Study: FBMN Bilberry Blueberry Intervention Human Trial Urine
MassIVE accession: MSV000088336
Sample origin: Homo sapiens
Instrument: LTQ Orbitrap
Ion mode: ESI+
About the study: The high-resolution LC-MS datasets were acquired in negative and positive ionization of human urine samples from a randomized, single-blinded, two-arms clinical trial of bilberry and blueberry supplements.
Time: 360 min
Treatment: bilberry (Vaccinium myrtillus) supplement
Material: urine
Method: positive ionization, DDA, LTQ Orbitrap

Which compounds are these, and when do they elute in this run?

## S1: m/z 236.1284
72.081 27 C4H10N+
93.859 2
93.877 2
118.086 22 C5H12NO2+
120.062 3
130.937 3
130.944 2
131.000 2
131.009 2
190.123 100 C12H16NO+ loss of CH2O2
195.787 3
195.826 2
200.204 4
218.118 76 C13H16NO2+ loss of H2O
-> C13H18NO3+; most likely C13H17NO3 as [M+H]+. No structure assigned. Confidence 0.75. Observed at 7.5 min.

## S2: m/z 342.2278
94.864 2
105.070 6 C8H9+
107.085 8 C8H11+
119.085 13 C9H11+
120.063 2
121.101 31 C9H13+
123.081 3
135.117 31 C10H15+
137.133 7 C10H17+
139.112 7 C9H15O+
144.102 3
145.101 60 C11H13+
153.127 16 C10H17O+
163.112 99 C11H15O+
181.122 100 C11H17O2+
199.133 3
200.212 2
283.154 21 C15H23O5+ loss of C3H9N
-> Composition C18H32NO5+; not identified further. Confidence 1.00. Observed at 6.1 min.

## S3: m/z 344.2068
93.868 6
94.880 6
119.085 52 C9H11+
131.014 6
137.096 32 C9H13O+
147.080 29 C10H11O+
165.091 73 C10H13O2+
183.101 7 C10H15O3+
195.813 7
195.890 7
200.210 8
239.128 100 C13H19O4+
249.113 10
267.123 96 C14H19O5+ loss of C3H11NO
270.182 7
285.133 9 C14H21O6+ loss of C3H9N
302.973 8
340.941 18
-> Composition C17H30NO6+; not identified further. Confidence 0.98. Observed at 5.7 min.

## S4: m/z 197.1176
54.891 19
54.894 13
54.902 16
54.906 11
54.914 12
54.926 10
94.870 10
120.070 11
130.947 9
130.971 12
133.101 28 C10H13+ loss of CH2O2 + H2O
151.112 85 C10H15O+ loss of CH2O2
179.107 100 C11H15O2+ loss of H2O
179.143 10
-> Composition C11H17O3+; not identified further. Confidence 0.94. Observed at 7.5 min.
Candidates for C11H16O3 [M+H]+, with the chance of each: Loliolide, CC1(C)CC(O)CC2(C)OC(=O)C=C12 (0.34) | something else (0.66)

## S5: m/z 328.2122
85.028 10 C4H5O2+
107.085 40 C8H11+
120.077 10
121.101 31 C9H13+
125.096 30 C8H13O+
130.942 11
130.986 12 C3HNO5+•
131.085 16 C10H11+
149.096 72 C10H13O+
167.107 100 C10H15O2+
185.118 11 C10H17O3+
200.212 14
213.076 54 C10H13O5+
215.108 19
251.128 75 C14H19O4+ loss of C3H11NO
269.139 65
270.172 17
283.685 21
-> Composition C17H30NO5+; not identified further. Confidence 1.00. Observed at 6.3 min.

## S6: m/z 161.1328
54.891 15
54.902 15
54.914 13
91.054 12 C7H7+ loss of C5H10
105.070 49 C8H9+ loss of C4H8
119.085 100 C9H11+ loss of C3H6
130.920 12
130.940 12
130.985 11
133.101 74 C10H13+ loss of C2H4
-> Composition C12H17+; not identified further. Confidence 1.00. Observed at 8.4 min.
Candidates for C12H18O [M+H-H2O]+, with the chance of each: 1-ethenyl-2-methyl-5-prop-1-en-2-ylcyclohex-2-en-1-ol, C=CC1(O)CC(C(=C)C)CC=C1C (0.26) | CC1(C)C2CC=C(C3(O)CC3)C1C2 (0.18) | 3-(6,6-dimethyl-2-bicyclo[3.1.1]hept-2-enyl)prop-2-en-1-ol, CC1(C)C2CC=C(C=CCO)C1C2 (0.07) | 2-ethenyl-6-ethylidenebicyclo[2.2.2]octan-2-ol, C=CC1(O)CC2CCC1C(=CC)C2 (0.07) | something else (0.42)
